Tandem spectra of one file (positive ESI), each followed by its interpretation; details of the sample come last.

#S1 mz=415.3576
415.3572[100](C28H47O2+ precursor) 119.0857[13](C9H11+) 81.0701[13](C6H9+) 95.0855[11](C7H11+) 397.3465[10](C28H45O+) 175.1120[7](C12H15O+) 97.1011[6](C7H13+) 109.1013[6](C8H13+) 69.0702[5](C5H9+) 107.0854[5](C8H11+) 379.3358[5](C28H43+) 159.1170[5](C12H15+) 71.0858[4](C5H11+) 121.1012[4] 157.1006[4](C12H13+) 147.1165[4](C11H15+) 57.0703[4](C4H9+) 163.1480[3](C12H19+) 173.1326[3](C13H17+) 123.1166[3](C9H15+) 83.0856[3](C6H11+) 145.1010[3](C11H13+) 133.1013[3] 135.1170[3](C10H15+) 93.0700[3](C7H9+) 67.0546[2](C5H7+) 149.1320[2](C11H17+) 149.0958[2](C10H13O+)
Call: Ion C28H47O2+, likely [M+H]+ of C28H46O2; structure open. Likely class: Steroids and steroid derivatives. Elutes at 9.1 min.
Structure candidates for C28H46O2 [M+H]+, most likely first: 7-Ketocampesterol, CC(C)C(C)CCC(C)C1CCC2C3C(=O)C=C4CC(O)CCC4(C)C3CCC12C, p=0.12 | CC(C)C(C)CCC(C)C1CCC2C3C(C=O)=C4CC(O)CCC4(C)C3CCC12C, p=0.10 | 5a-Campestan-3,6-dion, CC(C)C(C)CCC(C)C1CCC2C3CC(=O)C4CC(=O)CCC4(C)C3CCC12C, p=0.04 | CCC(CCCC1CCC2C3C(=O)C=C4CC(O)CCC4(C)C3CCC12C)C(C)C, p=0.04 | CC(CCCC(C)(C)C)C1CCC2C3C(=O)C=C4CC(O)CCC4(C)C3CCC12C, p=0.03 | not listed, p=0.67

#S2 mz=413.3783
395.3679[100](C29H47+) 159.1169[93](C12H15+) 413.3789[84](C29H49O+ precursor) 95.0856[48](C7H11+) 161.1328[44](C12H17+) 147.1169[36](C11H15+) 173.1325[31](C13H17+) 199.1483[31](C15H19+) 81.0700[28](C6H9+) 69.0702[28](C5H9+) 133.1014[27] 109.1012[26](C8H13+) 105.0700[26](C8H9+) 145.1010[25](C11H13+) 255.2118[25](C19H27+) 107.0857[24](C8H11+) 187.1482[23](C14H19+) 177.1277[23](C12H17O+) 213.1640[22](C16H21+) 135.1169[21](C10H15+) 83.0858[20](C6H11+) 121.1014[19] 71.0859[19](C5H11+) 119.0856[18](C9H11+) 123.1167[17](C9H15+) 97.1012[16](C7H13+) 93.0701[16](C7H9+) 57.0704[15](C4H9+)
Call: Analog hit: 7alpha-Hydroxycholesterol | CC(C)CCCC(C)C1CCC2C3C(O)C=C4CC(O)CCC4(C)C3CCC12C | [M+H-H2O]+ | delta +28.0313 | +C2H4. Ion formula C29H49O+. Elutes at 9.1 min.

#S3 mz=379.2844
347.2578[100](C22H35O3+) 379.2865[68](C23H39O4+ precursor) 305.2477[56](C20H33O2+) 351.2904[33](C22H39O3+) 319.2637[22](C21H35O2+) 95.0855[22](C7H11+) 135.1167[22](C10H15+) 107.0857[21](C8H11+) 137.0598[18](C8H9O2+) 81.0701[16](C6H9+) 57.0705[16](C4H9+) 69.0703[15](C5H9+) 85.0648[14](C5H9O+) 111.0441[13](C6H7O2+) 93.0698[13](C7H9+) 135.0806[12](C9H11O+) 145.1014[12](C11H13+) 109.1011[11](C8H13+) 121.1011[11] 263.1999[11](C17H27O2+) 361.2750[10](C23H37O3+) 133.1013[10] 177.1276[9](C12H17O+) 123.1168[9](C9H15+) 67.0546[9](C5H7+) 97.0647[9](C6H9O+) 119.0853[8](C9H11+) 181.1228[8](C11H17O2+)
Call: Composition C23H39O4+; not identified further. Elutes at 8.5 min.

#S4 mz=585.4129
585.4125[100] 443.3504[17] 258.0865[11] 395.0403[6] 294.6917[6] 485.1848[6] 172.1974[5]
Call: No confident match or formula. Elutes at 8.6 min.

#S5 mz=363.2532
179.1432[100](C12H19O+) 123.0806[59](C8H11O+) 307.2278[23](C19H31O3+) 90.9769[23] 95.0857[20](C7H11+) 331.2641[16] 121.1015[15] 307.0207[15] 69.0703[14](C5H9+) 85.0648[14](C5H9O+) 81.0700[14](C6H9+) 107.0855[14](C8H11+) 93.0699[14](C7H9+) 158.9639[11] 119.0854[11](C9H11+) 109.0648[10](C7H9O+) 57.0704[10](C4H9+) 109.1012[10](C8H13+) 135.1170[9](C10H15+) 165.1269[8](C11H17O+) 123.1169[7](C9H15+) 67.0546[7](C5H7+) 193.1588[7](C13H21O+) 133.1013[7] 147.1163[7](C11H15+) 149.1328[6](C11H17+) 111.0802[6](C7H11O+) 161.1325[6](C12H17+)
Call: Composition C22H35O4+; not identified further. Elutes at 8.0 min.

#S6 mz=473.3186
361.1929[100](C21H30O3P+) 305.1302[46](C17H22O3P+) 417.2553[31](C25H38O3P+) 249.0676[27](C13H14O3P+) 57.0705[9](C4H9+) 473.3156[5](C29H46O3P+ precursor) 64.9779[5]
Call: Ion C29H46O3P+, likely [M+H]+ of C29H45O3P; structure open. Likely class: Benzene and substituted derivatives. Elutes at 9.1 min.
Structure candidates for C29H45O3P [M+H]+, most likely first: CC(C)(C)c1ccc(OP(C)(=O)Oc2ccc(C(C)(C)C)cc2C(C)(C)C)c(C(C)(C)C)c1, p=0.25 | bis(2,4-ditert-butylphenyl) methyl phosphite, COP(Oc1ccc(C(C)(C)C)cc1C(C)(C)C)Oc1ccc(C(C)(C)C)cc1C(C)(C)C, p=0.14 | Cc1cc(C(C)(C)C)c(OP(O)Oc2ccc(C(C)(C)C)cc2C(C)(C)C)c(C(C)(C)C)c1, p=0.11 | not listed, p=0.50

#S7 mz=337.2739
207.1744[100](C14H23O+) 81.0702[28](C6H9+) 95.0856[26](C7H11+) 305.2476[24](C20H33O2+) 93.0699[23](C7H9+) 107.0857[22](C8H11+) 121.1011[21] 135.1168[18](C10H15+) 99.0805[17](C6H11O+) 71.0859[17](C5H11+) 67.0546[16](C5H7+) 109.1013[15](C8H13+) 79.0545[13](C6H7+) 69.0704[12](C5H9+) 133.1011[11] 337.2761[10](C21H37O3+ precursor) 83.0856[8](C6H11+) 147.1167[7](C11H15+) 119.0859[7](C9H11+) 55.0548[7](C4H7+) 149.1325[6](C11H17+) 105.0699[6](C8H9+) 151.1120[6](C10H15O+) 161.1327[6](C12H17+) 91.0544[6](C7H7+) 97.1014[5](C7H13+) 64.9778[5] 123.1168[5](C9H15+)
Call: Composition C21H37O3+; not identified further. Elutes at 8.2 min.

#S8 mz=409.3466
409.3485[100](C29H45O+ precursor) 95.0856[85](C7H11+) 149.1325[82](C11H17+) 81.0701[67](C6H9+) 121.1012[61] 93.0700[60](C7H9+) 119.0856[58](C9H11+) 109.1012[56](C8H13+) 135.1169[54](C10H15+) 107.0856[50](C8H11+) 161.1326[47](C12H17+) 159.1168[45](C12H15+) 217.1953[41](C16H25+) 123.1170[36](C9H15+) 147.1169[30](C11H15+) 163.1484[30](C12H19+) 69.0702[30](C5H9+) 105.0701[29](C8H9+) 189.1640[27](C14H21+) 133.1012[25] 203.1795[25](C15H23+) 173.1327[25](C13H17+) 175.1481[25](C13H19+) 391.3390[24] 187.1483[24](C14H19+) 145.1012[22](C11H13+) 351.3058[21](C26H39+) 111.0803[17](C7H11O+)
Call: Composition C29H45O+; not identified further. Elutes at 8.3 min.

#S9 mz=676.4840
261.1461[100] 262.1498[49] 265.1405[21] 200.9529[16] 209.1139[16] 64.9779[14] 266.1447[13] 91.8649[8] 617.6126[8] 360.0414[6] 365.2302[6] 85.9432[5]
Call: No annotation. Elutes at 9.0 min.

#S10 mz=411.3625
83.0857[100](C6H11+) 411.3634[68](C29H47O+ precursor) 393.3530[49](C29H45+) 69.0703[36](C5H9+) 81.0701[30](C6H9+) 159.1171[29](C12H15+) 95.0857[24](C7H11+) 253.1945[22](C19H25+) 97.1013[20](C7H13+) 57.0704[19](C4H9+) 55.0548[18](C4H7+) 109.1013[18](C8H13+) 213.1634[18](C16H21+) 135.1164[17](C10H15+) 107.0856[17](C8H11+) 147.1169[16](C11H15+) 105.0699[16](C8H9+) 199.1483[16](C15H19+) 161.1325[16](C12H17+) 145.1008[16](C11H13+) 309.2591[15] 187.1481[15](C14H19+) 133.1011[15] 295.2421[14](C22H31+) 121.1009[14] 123.1167[14](C9H15+) 173.1326[13](C13H17+) 271.2060[12](C19H27O+)
Call: Composition C29H47O+; not identified further. Likely class: Steroids and steroid derivatives. Elutes at 9.0 min.

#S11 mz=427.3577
83.0857[100](C6H11+) 427.3588[82](C29H47O2+ precursor) 69.0703[52](C5H9+) 81.0702[44](C6H9+) 95.0857[41](C7H11+) 409.3483[34] 57.0705[34](C4H9+) 109.1012[31](C8H13+) 107.0855[29](C8H11+) 97.1012[27](C7H13+) 55.0548[24](C4H7+) 147.1170[18](C11H15+) 133.1013[18] 121.1012[17] 123.1171[17](C9H15+) 145.1010[16](C11H13+) 71.0859[16](C5H11+) 135.1170[16](C10H15+) 149.1333[15](C11H17+) 191.1066[14](C12H15O2+) 175.1120[14](C12H15O+) 93.0700[14](C7H9+) 105.0697[12](C8H9+) 173.0959[12](C12H13O+) 161.1331[11](C12H17+) 97.0648[10](C6H9O+) 189.1638[10](C14H21+) 165.0908[9](C10H13O2+)
Call: Composition C29H47O2+; not identified further. Likely class: Steroids and steroid derivatives. Possibly formed in the source. Elutes at 8.5 min.

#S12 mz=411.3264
191.1066[100](C12H15O2+) 173.0962[65](C12H13O+) 69.0703[44](C5H9+) 411.3230[43](C28H43O2+ precursor) 393.3138[30] 175.1121[25](C12H15O+) 83.0857[14](C6H11+) 95.0854[14](C7H11+) 81.0703[13](C6H9+) 215.1432[11](C15H19O+) 107.0856[11](C8H11+) 109.1012[11](C8H13+) 57.0703[10](C4H9+) 187.1119[10](C13H15O+) 213.1278[8](C15H17O+) 145.1012[8](C11H13+) 123.1169[7](C9H15+) 149.1325[7](C11H17+) 121.1013[6] 55.0548[6](C4H7+) 161.1323[6](C12H17+) 147.1168[6](C11H15+) 111.1170[5](C8H15+) 119.0856[5](C9H11+) 93.0699[5](C7H9+) 157.1013[5](C12H13+) 97.1011[5](C7H13+) 135.1171[5](C10H15+)
Call: Ion C28H43O2+, likely [M+H]+ of C28H42O2; structure open. Likely class: Steroids and steroid derivatives. Elutes at 8.4 min.
Structure candidates, most likely first: CC(C)C(C)C=CC(C)C1CCC2C3=C(CCC21C)C1(C)CCC(O)CC1=CC3=O as [M+H]+, p=0.44 | Ergosterol peroxide, CC(C)C(C)C=CC(C)C1CCC2C1(C)CCC1C23C=CC2(CC(O)CCC12C)OO3 as [M+H-H2O]+, p=0.04 | not listed, p=0.52

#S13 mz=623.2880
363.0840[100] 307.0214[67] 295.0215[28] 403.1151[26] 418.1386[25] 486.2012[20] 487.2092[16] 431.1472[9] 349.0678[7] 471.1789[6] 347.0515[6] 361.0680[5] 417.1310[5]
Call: Unknown. Elutes at 8.1 min.

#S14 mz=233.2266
233.2267[100](C17H29+ precursor) 121.1013[93] 135.1169[81](C10H15+) 81.0701[60](C6H9+) 95.0856[59](C7H11+) 93.0699[44](C7H9+) 67.0546[42](C5H7+) 107.0856[31](C8H11+) 149.1325[27](C11H17+) 109.1012[24](C8H13+) 79.0545[21](C6H7+) 151.1483[16](C11H19+) 69.0703[13](C5H9+) 137.1326[9](C10H17+) 123.1170[9](C9H15+) 83.0857[9](C6H11+) 163.1479[8](C12H19+) 173.1328[7] 177.1638[7](C13H21+) 97.1014[6](C7H13+) 175.1119[6] 191.1803[6](C14H23+) 215.1801[6] 105.0701[5](C8H9+) 147.1168[4](C11H15+) 165.1645[4](C12H21+) 159.1168[4] 133.1013[4]
Call: Composition C17H29+; not identified further. Elutes at 7.9 min.

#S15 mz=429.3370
69.0703[100](C5H9+) 83.0857[30](C6H11+) 411.3260[23](C28H43O2+) 57.0704[23](C4H9+) 95.0855[15](C7H11+) 81.0702[14](C6H9+) 107.0855[14](C8H11+) 125.1328[13](C9H17+) 121.1011[12] 241.1954[11](C18H25+) 135.1171[11](C10H15+) 149.1325[11](C11H17+) 191.1062[10] 109.1012[10](C8H13+) 93.0701[9](C7H9+) 287.2002[9](C19H27O2+) 97.1012[9](C7H13+) 133.1013[8] 393.3161[8](C28H41O+) 123.1167[8](C9H15+) 429.3367[8](C28H45O3+ precursor) 147.1168[7](C11H15+) 145.1013[7](C11H13+) 159.1168[6](C12H15+) 285.1846[6](C19H25O2+) 67.0546[6](C5H7+) 119.0858[6](C9H11+) 161.1322[6](C12H17+)
Call: Formula C28H44O3, ion [M+H]+. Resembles Ergosterol peroxide (CC(C)C(C)C=CC(C)C1CCC2C1(C)CCC1C23C=CC2(CC(O)CCC12C)OO3) but not peak for peak; possibly an isomer. Compound class: Lipids and lipid-like molecules > Steroids and steroid derivatives. Elutes at 8.0 min.

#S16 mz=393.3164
393.3150[100](C28H41O+ precursor) 69.0702[39](C5H9+) 157.1014[31](C12H13+) 95.0856[25](C7H11+) 325.2117[23] 81.0701[21](C6H9+) 335.2735[21](C25H35+) 83.0857[19](C6H11+) 375.3044[18](C28H39+) 251.1794[15](C19H23+) 309.2227[14] 109.1013[13](C8H13+) 107.0856[13](C8H11+) 159.1171[13](C12H15+) 57.0705[12](C4H9+) 291.2111[12](C22H27+) 147.1172[11](C11H15+) 323.2373[11](C23H31O+) 185.1324[11](C14H17+) 211.1481[10](C16H19+) 145.1013[10](C11H13+) 267.1739[9](C19H23O+) 223.1486[9](C17H19+) 197.1322[9](C15H17+) 249.1640[9](C19H21+) 225.1639[9](C17H21+) 93.0700[9](C7H9+) 71.0859[8](C5H11+)
Call: Ion formula probably C28H41O+. Elutes at 7.9 min.

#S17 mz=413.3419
413.3420[100](C28H45O2+ precursor) 395.3312[43](C28H43O+) 95.0855[24](C7H11+) 69.0703[24](C5H9+) 81.0700[24](C6H9+) 133.1011[18] 259.2418[17](C19H31+) 189.1642[16](C14H21+) 93.0699[16](C7H9+) 161.1323[16](C12H17+) 173.0963[15](C12H13O+) 109.1014[14](C8H13+) 83.0857[13](C6H11+) 147.1169[12](C11H15+) 149.1325[11](C11H17+) 121.1012[11] 107.0855[11](C8H11+) 325.2534[11](C23H33O+) 161.0963[10](C11H13O+) 135.1170[10](C10H15+) 123.1169[10](C9H15+) 119.0858[9](C9H11+) 175.1119[9](C12H15O+) 57.0704[9](C4H9+) 97.1013[8](C7H13+) 311.2369[8](C22H31O+) 175.1480[7](C13H19+) 105.0702[7](C8H9+)
Call: Composition C28H45O2+; not identified further. Likely class: Steroids and steroid derivatives. Elutes at 8.1 min.

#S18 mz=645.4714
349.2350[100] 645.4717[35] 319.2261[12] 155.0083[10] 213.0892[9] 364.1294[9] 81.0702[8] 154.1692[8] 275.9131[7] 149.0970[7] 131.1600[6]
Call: Not annotated. Elutes at 8.3 min.

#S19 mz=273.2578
273.2578[100](C20H33+ precursor) 149.1326[36](C11H17+) 95.0856[34](C7H11+) 109.1013[32](C8H13+) 121.1012[28] 81.0701[27](C6H9+) 123.1169[24](C9H15+) 163.1483[23](C12H19+) 217.1955[22](C16H25+) 135.1168[22](C10H15+) 107.0855[21](C8H11+) 189.1638[18](C14H21+) 203.1797[17](C15H23+) 177.1639[16](C13H21+) 161.1328[15](C12H17+) 147.1170[13](C11H15+) 69.0703[13](C5H9+) 93.0701[12](C7H9+) 175.1481[12](C13H19+) 137.1328[10](C10H17+) 83.0857[9](C6H11+) 191.1796[9](C14H23+) 133.1011[8] 119.0856[7](C9H11+) 105.0699[7](C8H9+) 97.1013[6](C7H13+) 151.1482[6](C11H19+) 67.0546[5](C5H7+)
Call: Composition C20H33+; not identified further. Elutes at 8.1 min.

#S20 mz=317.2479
317.2472[100](C21H33O2+ precursor) 95.0856[52](C7H11+) 109.1013[13](C8H13+) 145.1013[11](C11H13+) 81.0701[10](C6H9+) 97.1013[10](C7H13+) 107.0856[9](C8H11+) 69.0703[9](C5H9+) 83.0858[9](C6H11+) 123.1169[8](C9H15+) 133.1012[8] 131.0854[8](C10H11+) 93.0700[7](C7H9+) 173.0957[7](C12H13O+) 119.0855[6](C9H11+) 57.0705[6](C4H9+) 147.1165[6](C11H15+) 191.1069[5](C12H15O2+) 55.0548[5](C4H7+) 121.1011[5] 67.0547[5](C5H7+) 159.1165[5](C12H15+) 135.1165[5](C10H15+) 173.1325[5](C13H17+) 105.0698[5](C8H9+) 71.0858[4](C5H11+) 299.2367[4](C21H31O+) 271.2411[4]
Call: Composition C21H33O2+; not identified further. Elutes at 8.0 min.
Structure candidates for C21H34O3 [M+H-H2O]+, most likely first: CC(C)C(C)CCC(C)C1CCC2C3=CC(=O)OC3(O)CCC21C, p=0.10 | not listed, p=0.90

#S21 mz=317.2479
317.2468[100](C21H33O2+ precursor) 95.0856[23](C7H11+) 145.1008[8](C11H13+) 109.1011[8](C8H13+) 81.0699[7](C6H9+) 69.0701[6](C5H9+) 97.1011[5](C7H13+) 173.0957[5](C12H13O+) 83.0856[5](C6H11+) 57.0703[5](C4H9+) 107.0854[4](C8H11+) 71.0857[4](C5H11+) 93.0700[4](C7H9+) 135.1164[4](C10H15+) 131.0860[4](C10H11+) 133.1009[4] 121.1008[4] 191.1055[4] 105.0697[3](C8H9+) 119.0854[3](C9H11+) 123.1165[3](C9H15+) 137.1325[3](C10H17+) 147.1162[3](C11H15+) 67.0546[3](C5H7+) 55.0548[3](C4H7+) 149.1323[3](C11H17+) 123.0808[2](C8H11O+) 177.0909[2](C11H13O2+)
Call: Composition C21H33O2+; not identified further. Elutes at 8.5 min.

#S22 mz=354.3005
354.3008[100](C21H40NO3+ precursor) 312.2900[56](C19H38NO2+) 60.0449[37](C2H6NO+) 280.2637[16](C18H34NO+) 142.1592[13](C9H20N+) 95.0857[13](C7H11+) 69.0703[12](C5H9+) 81.0701[12](C6H9+) 83.0858[12](C6H11+) 263.2373[12](C18H31O+) 97.1013[11](C7H13+) 109.1014[9](C8H13+) 245.2267[8](C18H29+) 133.1014[6] 154.1227[6](C9H16NO+) 55.0548[5](C4H7+) 67.0547[5](C5H7+) 322.2742[5](C20H36NO2+) 123.1168[5](C9H15+) 186.1491[5](C10H20NO2+) 121.1012[4] 147.1171[4](C11H15+) 57.0704[4](C4H9+) 161.1327[4](C12H17+) 135.1171[4](C10H15+) 111.1170[4](C8H15+) 93.0699[4](C7H9+) 137.0959[3](C9H13O+)
Call: Composition C21H40NO3+; not identified further. Likely class: Fatty Acyls. Elutes at 8.3 min.

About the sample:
Source given for the study: environmental samples
Instrument: Q Exactive
Study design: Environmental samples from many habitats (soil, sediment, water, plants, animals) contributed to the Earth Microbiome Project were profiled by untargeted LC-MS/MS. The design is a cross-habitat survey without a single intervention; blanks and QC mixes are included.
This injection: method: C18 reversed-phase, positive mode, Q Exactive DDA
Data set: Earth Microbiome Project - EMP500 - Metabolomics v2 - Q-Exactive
